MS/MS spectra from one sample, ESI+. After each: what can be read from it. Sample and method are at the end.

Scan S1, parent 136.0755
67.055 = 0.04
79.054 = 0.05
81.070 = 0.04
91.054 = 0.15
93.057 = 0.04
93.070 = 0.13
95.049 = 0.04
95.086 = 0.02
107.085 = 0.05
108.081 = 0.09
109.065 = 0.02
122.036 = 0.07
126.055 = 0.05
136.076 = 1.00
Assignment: Fragments: 108.081 C7H10N+, 93.070 C7H9+, 91.054 C7H7+. Ion formula C8H10NO+; adduct and structure open. (p = 1.00). Eluted at 3.6 min.

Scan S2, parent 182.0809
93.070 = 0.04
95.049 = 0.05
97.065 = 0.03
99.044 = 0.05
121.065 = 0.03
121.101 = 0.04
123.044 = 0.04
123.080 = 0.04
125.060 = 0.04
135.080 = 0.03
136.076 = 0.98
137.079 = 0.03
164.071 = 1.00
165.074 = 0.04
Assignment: Fragment formulas: 164.071 C9H10NO2+, 136.076 C8H10NO+, 95.049 C6H7O+. Ion formula C9H12NO3+; adduct and structure open. (p = 0.99). Eluted at 3.6 min.

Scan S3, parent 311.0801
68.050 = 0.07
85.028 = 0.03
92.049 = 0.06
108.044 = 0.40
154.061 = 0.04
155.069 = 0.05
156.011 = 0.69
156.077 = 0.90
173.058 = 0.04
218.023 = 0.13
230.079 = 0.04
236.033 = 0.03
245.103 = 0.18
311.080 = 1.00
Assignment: Main product ions: 245.103 C12H13N4O2+, 218.023 C6H8N3O4S+, 156.077 C6H10N3O2+, 156.011 C6H6NO2S+, 108.044 C6H6NO+, 92.049 C6H6N+. [M+H]+, C12H14N4O4S, COc1cc(NS(=O)(=O)c2ccc(N)cc2)nc(OC)n1, Sulfadimethoxine [level 2] The spectrum does not separate it from Sulfadoxine (COc1ncnc(NS(=O)(=O)c2ccc(N)cc2)c1OC). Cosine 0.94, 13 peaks. Eluted at 3.6 min.

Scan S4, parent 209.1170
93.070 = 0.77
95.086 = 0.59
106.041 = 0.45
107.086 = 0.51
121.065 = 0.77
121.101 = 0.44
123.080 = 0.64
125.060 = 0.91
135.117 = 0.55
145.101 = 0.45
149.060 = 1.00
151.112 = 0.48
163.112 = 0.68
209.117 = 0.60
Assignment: Peaks explained: 149.060 C9H9O2+, 125.060 C7H9O2+, 121.065 C8H9O+, 93.070 C7H9+. Ion formula C12H17O3+; adduct and structure open. (p = 0.99). Eluted at 3.7 min.

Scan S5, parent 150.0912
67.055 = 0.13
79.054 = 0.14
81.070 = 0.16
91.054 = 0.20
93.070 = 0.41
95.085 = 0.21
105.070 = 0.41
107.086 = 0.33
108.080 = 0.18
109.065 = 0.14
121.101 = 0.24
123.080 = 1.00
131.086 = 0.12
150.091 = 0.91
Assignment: Main product ions: 123.080 C8H11O+, 93.070 C7H9+. Ion formula C9H12NO+; adduct and structure open. (p = 0.99). Eluted at 3.7 min.

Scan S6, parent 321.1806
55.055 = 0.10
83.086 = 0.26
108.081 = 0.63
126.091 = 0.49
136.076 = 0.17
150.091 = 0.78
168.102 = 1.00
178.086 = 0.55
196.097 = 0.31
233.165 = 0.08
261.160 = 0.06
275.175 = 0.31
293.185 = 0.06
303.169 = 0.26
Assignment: Assigned ions: 275.175 C16H23N2O2+, 178.086 C10H12NO2+, 168.102 C9H14NO2+, 150.091 C9H12NO+, 126.091 C7H12NO+, 108.081 C7H10N+. Ion formula C17H25N2O4+; adduct and structure open. (p = 1.00). Eluted at 3.7 min.

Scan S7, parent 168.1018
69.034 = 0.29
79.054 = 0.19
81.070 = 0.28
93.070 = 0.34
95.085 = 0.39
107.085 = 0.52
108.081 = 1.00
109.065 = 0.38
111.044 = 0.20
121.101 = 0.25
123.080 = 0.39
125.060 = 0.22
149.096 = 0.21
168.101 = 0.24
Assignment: Assigned ions: 108.081 C7H10N+, 107.085 C8H11+. Ion formula C9H14NO2+; adduct and structure open. (p = 1.00) Co-elutes with S6, which gives this ion as a fragment: possibly formed in the source. Eluted at 3.7 min.

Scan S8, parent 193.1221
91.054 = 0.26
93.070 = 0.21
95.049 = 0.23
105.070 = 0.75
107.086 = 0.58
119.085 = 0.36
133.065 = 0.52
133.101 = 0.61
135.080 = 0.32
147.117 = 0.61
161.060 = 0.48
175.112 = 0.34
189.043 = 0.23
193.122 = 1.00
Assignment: Ion formula C12H17O2+; adduct and structure open. (p = 1.00). Eluted at 3.7 min.

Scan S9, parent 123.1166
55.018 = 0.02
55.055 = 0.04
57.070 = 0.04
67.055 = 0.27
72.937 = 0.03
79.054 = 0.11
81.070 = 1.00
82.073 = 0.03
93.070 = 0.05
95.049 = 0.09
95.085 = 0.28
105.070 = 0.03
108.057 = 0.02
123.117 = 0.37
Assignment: Assigned ions: 95.085 C7H11+, 81.070 C6H9+, 79.054 C6H7+, 67.055 C5H7+. Ion formula C9H15+; adduct and structure open. (p = 1.00). Eluted at 3.7 min.

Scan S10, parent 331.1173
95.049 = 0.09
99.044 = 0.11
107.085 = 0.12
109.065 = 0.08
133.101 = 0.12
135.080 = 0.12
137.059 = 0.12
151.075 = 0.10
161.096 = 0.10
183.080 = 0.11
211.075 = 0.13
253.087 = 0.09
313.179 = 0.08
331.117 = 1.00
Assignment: Fragment formulas: 211.075 C14H11O2+, 137.059 C8H9O2+, 133.101 C10H13+, 107.085 C8H11+. Tentative composition C18H19O6+. (p = 0.90). Eluted at 3.7 min.

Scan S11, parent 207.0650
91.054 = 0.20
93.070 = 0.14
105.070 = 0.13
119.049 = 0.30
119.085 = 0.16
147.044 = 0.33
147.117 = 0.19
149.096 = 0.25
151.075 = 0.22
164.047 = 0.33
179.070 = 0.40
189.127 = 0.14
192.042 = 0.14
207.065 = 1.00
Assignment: Assigned ions: 179.070 C10H11O3+, 147.044 C9H7O2+. Ion formula C11H11O4+; adduct and structure open. (p = 1.00). Eluted at 3.8 min.

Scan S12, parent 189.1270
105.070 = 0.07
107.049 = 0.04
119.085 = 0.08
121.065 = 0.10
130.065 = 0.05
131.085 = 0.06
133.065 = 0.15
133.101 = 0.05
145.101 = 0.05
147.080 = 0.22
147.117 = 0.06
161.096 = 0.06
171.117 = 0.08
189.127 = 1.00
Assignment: Main product ions: 147.080 C10H11O+, 133.065 C9H9O+. Ion formula C13H17O+; adduct and structure open. (p = 1.00). Eluted at 3.8 min.

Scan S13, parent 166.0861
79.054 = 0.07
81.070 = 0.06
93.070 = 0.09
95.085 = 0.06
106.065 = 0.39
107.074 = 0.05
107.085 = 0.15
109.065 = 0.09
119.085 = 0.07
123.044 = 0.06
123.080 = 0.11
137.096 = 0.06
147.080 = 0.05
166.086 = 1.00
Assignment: Assigned ions: 123.080 C8H11O+, 109.065 C7H9O+, 107.085 C8H11+, 106.065 C7H8N+. Likely formula C9H11NO2 ([M+H]+, ion C9H12NO2+). (p = 0.95). Eluted at 3.8 min.

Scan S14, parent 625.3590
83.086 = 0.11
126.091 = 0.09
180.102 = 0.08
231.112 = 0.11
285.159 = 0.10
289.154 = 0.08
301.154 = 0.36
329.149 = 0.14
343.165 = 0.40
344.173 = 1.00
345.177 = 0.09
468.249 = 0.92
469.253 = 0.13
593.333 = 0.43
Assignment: Assigned ions: 593.333 C33H45N4O6+, 468.249 C26H34N3O5+, 343.165 C19H23N2O4+, 329.149 C18H21N2O4+, 301.154 C17H21N2O3+, 231.112 C13H15N2O2+. Likely formula C34H48N4O7 ([M+H]+, ion C34H49N4O7+). Class: Tetrapyrroles and derivatives. (p = 0.98). Eluted at 3.8 min.

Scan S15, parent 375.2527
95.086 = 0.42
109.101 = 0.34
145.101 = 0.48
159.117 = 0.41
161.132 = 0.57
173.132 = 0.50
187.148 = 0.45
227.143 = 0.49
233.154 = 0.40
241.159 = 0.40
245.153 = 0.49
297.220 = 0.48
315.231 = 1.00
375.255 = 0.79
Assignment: No annotation. Eluted at 3.8 min.

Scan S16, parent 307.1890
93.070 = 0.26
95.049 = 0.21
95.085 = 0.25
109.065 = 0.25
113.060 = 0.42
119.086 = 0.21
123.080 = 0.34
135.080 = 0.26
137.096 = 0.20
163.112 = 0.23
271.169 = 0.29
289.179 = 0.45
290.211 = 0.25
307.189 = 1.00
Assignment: Tentative composition C18H27O4+. This ion alone may not settle the call. (p = 0.83). Eluted at 3.9 min.

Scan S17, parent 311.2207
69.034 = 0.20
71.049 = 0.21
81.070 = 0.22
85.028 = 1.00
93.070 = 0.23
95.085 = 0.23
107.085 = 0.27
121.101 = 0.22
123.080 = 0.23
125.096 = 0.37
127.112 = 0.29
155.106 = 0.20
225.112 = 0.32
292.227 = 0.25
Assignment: Assigned ions: 125.096 C8H13O+, 85.028 C4H5O2+. Precursor ion composition C18H31O4+; no structure assigned. Eluted at 3.9 min.

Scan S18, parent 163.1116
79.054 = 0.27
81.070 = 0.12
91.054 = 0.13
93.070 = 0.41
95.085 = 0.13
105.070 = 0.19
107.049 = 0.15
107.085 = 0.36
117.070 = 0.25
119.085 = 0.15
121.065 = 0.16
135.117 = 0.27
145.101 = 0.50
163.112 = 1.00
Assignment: Fragment formulas: 145.101 C11H13+, 107.085 C8H11+, 93.070 C7H9+, 79.054 C6H7+. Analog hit: Dihydrojasmonic Acid | CCCCCC1C(=O)CCC1CC(=O)O | [M+H-2H2O]+ | delta -14.0157 | -CH2. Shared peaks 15, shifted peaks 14. That gives C11H15O+. The scaffold is a hypothesis. Eluted at 3.9 min.

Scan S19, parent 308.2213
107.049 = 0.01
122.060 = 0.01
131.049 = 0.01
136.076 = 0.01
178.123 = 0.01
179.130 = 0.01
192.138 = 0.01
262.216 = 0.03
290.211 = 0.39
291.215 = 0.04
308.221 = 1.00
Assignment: Fragment formulas: 290.211 C18H28NO2+, 262.216 C17H28NO+. Likely formula C18H29NO3 ([M+H]+, ion C18H30NO3+). (p = 0.99). Eluted at 3.9 min.
Possible structures for C18H29NO3 [M+H]+ (probability): 1-hydroxy-12-(5-hydroxy-6-methylpyridin-2-yl)dodecan-6-one, Cc1nc(CCCCCCC(=O)CCCCCO)ccc1O: 6%; 12-(4-hydroxyanilino)dodecanoic acid, O=C(O)CCCCCCCCCCCNc1ccc(O)cc1: 4%; O=C(O)CC1(CN2CC3(CCCCC3)CC2=O)CCCCC1: 3%; none of these: 87%

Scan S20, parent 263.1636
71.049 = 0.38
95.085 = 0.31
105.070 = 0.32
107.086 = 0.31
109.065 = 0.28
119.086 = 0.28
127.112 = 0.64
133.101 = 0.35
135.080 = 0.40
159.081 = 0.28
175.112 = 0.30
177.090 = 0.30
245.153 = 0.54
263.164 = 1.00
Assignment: Ion formula C16H23O3+; adduct and structure open. (p = 1.00). Eluted at 3.9 min.

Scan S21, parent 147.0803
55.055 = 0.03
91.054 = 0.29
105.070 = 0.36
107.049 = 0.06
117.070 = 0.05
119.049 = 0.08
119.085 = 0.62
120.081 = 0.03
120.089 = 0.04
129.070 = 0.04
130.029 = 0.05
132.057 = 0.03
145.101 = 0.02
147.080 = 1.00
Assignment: Ion formula C10H11O+; adduct and structure open. (p = 1.00). Eluted at 3.9 min.
Possible structures (probability): 2-Methyl-3-phenyl-2-propenal, CC(C=O)=Cc1ccccc1 as [M+H]+: 30%; 5-(cyclopenten-1-yl)-4-hydroxycyclopent-2-en-1-one, O=C1C=CC(O)C1C1=CCCC1 as [M+H-H2O]+: 8%; 2-phenylbut-3-enal, C=CC(C=O)c1ccccc1 as [M+H]+: 5%; none of these: 57%

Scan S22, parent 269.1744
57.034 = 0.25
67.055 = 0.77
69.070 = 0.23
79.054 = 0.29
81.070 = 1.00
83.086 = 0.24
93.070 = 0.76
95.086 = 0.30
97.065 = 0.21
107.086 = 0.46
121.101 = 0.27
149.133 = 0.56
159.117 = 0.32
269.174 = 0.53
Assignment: Peaks explained: 159.117 C12H15+, 149.133 C11H17+, 107.086 C8H11+, 93.070 C7H9+, 81.070 C6H9+, 67.055 C5H7+. Ion formula C15H25O4+; adduct and structure open. (p = 1.00). Eluted at 4.0 min.

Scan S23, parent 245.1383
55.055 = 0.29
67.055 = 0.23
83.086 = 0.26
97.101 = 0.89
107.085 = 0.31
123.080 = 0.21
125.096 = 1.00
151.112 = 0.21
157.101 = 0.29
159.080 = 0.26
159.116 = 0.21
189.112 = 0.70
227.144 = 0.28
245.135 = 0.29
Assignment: Ion formula C12H21O5+; adduct and structure open. This ion alone may not settle the call. (p = 0.94). Eluted at 4.0 min.

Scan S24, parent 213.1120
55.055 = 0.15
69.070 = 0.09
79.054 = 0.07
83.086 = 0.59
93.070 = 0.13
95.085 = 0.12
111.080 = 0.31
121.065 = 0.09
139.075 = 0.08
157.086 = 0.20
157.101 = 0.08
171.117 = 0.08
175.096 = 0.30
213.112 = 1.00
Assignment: Fragment formulas: 175.096 C8H15O4+, 111.080 C7H11O+, 83.086 C6H11+. Ion formula C11H17O4+; adduct and structure open. (p = 0.99). Eluted at 4.1 min.

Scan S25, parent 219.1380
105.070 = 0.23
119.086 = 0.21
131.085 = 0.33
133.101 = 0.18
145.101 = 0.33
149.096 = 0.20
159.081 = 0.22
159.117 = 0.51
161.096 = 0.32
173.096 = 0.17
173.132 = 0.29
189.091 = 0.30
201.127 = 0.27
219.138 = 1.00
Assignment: Fragment formulas: 159.117 C12H15+, 131.085 C10H11+. Ion formula C14H19O2+; adduct and structure open. (p = 1.00). Eluted at 4.1 min.

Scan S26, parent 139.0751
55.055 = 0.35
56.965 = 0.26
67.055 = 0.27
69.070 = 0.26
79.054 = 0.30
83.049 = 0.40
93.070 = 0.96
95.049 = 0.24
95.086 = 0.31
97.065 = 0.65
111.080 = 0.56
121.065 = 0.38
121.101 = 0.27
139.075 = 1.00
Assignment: Fragments: 111.080 C7H11O+, 97.065 C6H9O+, 93.070 C7H9+, 83.049 C5H7O+. Ion formula C8H11O2+; adduct and structure open. (p = 0.99). Eluted at 4.1 min.

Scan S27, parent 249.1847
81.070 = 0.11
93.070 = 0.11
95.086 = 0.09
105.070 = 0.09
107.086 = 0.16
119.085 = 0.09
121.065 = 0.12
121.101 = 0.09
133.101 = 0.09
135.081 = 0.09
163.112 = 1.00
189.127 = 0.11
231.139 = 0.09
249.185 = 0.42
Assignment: Assigned ions: 163.112 C11H15O+, 107.086 C8H11+. Ion formula C16H25O2+; adduct and structure open. (p = 0.99). Eluted at 4.1 min.

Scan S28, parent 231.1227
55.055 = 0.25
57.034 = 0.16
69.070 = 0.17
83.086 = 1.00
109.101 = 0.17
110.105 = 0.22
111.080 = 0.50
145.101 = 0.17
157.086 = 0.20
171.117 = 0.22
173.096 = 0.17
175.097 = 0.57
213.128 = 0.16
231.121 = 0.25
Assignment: Fragments: 175.097 C8H15O4+, 157.086 C8H13O3+, 111.080 C7H11O+, 83.086 C6H11+, 69.070 C5H9+, 55.055 C4H7+. Ion formula C11H19O5+; adduct and structure open. (p = 0.99). Eluted at 4.1 min.
Possible structures for C11H18O5 [M+H]+ (probability): 8-(oxiran-2-ylmethoxy)-8-oxooctanoic acid, O=C(O)CCCCCCC(=O)OCC1CO1: 17%; none of these: 83%

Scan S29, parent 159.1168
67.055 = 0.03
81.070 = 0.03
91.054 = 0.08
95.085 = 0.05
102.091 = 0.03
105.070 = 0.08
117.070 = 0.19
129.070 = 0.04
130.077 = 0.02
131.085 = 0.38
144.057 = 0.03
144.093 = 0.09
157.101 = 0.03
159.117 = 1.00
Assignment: Peaks explained: 131.085 C10H11+, 129.070 C10H9+, 117.070 C9H9+, 105.070 C8H9+, 95.085 C7H11+, 91.054 C7H7+. Ion formula C12H15+; adduct and structure open. (p = 1.00). Eluted at 4.1 min.

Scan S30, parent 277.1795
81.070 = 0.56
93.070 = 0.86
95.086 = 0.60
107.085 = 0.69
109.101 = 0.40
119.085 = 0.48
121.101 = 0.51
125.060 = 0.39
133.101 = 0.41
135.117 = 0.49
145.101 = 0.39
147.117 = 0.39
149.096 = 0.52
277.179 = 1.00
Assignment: Peaks explained: 107.085 C8H11+, 95.086 C7H11+, 93.070 C7H9+, 81.070 C6H9+. Ion formula C17H25O3+; adduct and structure open. (p = 0.99). Eluted at 4.1 min.

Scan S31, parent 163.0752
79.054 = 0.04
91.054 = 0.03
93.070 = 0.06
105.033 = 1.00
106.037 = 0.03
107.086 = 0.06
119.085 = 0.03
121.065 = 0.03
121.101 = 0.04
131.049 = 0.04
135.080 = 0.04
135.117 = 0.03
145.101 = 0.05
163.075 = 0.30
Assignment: Fragments: 135.080 C9H11O+, 107.086 C8H11+, 105.033 C7H5O+, 93.070 C7H9+. Ion formula C10H11O2+; adduct and structure open. (p = 1.00). Eluted at 4.2 min.
Possible structures for C10H10O2 [M+H]+ (probability): Allyl benzoate, C=CCOC(=O)c1ccccc1: 38%; Benzoylacetone, CC(=O)CC(=O)c1ccccc1: 10%; cyclopropyl benzoate, O=C(OC1CC1)c1ccccc1: 6%; none of these: 46%

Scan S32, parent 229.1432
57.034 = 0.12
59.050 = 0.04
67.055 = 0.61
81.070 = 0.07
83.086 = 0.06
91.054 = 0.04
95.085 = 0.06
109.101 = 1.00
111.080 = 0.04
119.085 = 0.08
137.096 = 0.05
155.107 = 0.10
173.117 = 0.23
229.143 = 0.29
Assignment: Fragments: 109.101 C8H13+, 67.055 C5H7+. Likely formula C12H20O4 ([M+H]+, ion C12H21O4+). (p = 0.96). Eluted at 4.2 min.

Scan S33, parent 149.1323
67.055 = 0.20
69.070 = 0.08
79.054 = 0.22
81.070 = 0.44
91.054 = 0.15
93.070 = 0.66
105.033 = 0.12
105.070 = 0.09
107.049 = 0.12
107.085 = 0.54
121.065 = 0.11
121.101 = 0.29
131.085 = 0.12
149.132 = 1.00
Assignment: Peaks explained: 107.085 C8H11+, 93.070 C7H9+, 81.070 C6H9+. Ion formula C11H17+; adduct and structure open. (p = 1.00). Eluted at 4.2 min.

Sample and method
Sample origin: Homo sapiens
MS platform: Q Exactive
Study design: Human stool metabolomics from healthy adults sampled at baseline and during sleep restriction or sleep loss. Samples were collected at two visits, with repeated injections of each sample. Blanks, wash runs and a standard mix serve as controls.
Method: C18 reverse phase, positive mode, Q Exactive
Time: visit 2
Extract: ethanol-water (9:1)
Treatment: baseline (normal sleep)
Material: stool
Title: ONR Primary - Stool
